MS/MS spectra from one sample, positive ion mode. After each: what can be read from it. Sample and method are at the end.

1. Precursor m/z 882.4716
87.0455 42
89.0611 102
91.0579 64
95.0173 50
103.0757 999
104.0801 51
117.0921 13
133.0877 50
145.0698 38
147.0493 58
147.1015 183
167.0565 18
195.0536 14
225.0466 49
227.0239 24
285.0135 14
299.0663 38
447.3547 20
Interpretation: Unknown. Elutes at 10.1 min.

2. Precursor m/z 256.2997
144.1746 146 C9H22N+
145.1780 16
186.2219 7 C12H28N+ (C5H10 lost)
256.2995 999 precursor
Interpretation: The ion is C17H38N+. Elutes at 10.1 min.

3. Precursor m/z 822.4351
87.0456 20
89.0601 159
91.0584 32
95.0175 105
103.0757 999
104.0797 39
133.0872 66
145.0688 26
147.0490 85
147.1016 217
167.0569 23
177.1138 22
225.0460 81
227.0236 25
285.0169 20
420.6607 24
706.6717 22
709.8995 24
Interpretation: No annotation. Elutes at 10.2 min.

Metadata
Acquired on: Q Exactive
Preparation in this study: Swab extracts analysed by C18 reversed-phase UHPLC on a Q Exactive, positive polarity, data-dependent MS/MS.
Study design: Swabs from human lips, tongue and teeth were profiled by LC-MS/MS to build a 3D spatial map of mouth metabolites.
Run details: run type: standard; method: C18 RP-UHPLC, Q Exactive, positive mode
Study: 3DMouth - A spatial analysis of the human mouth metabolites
Tags: Human, Swab, Mouth, Teeth
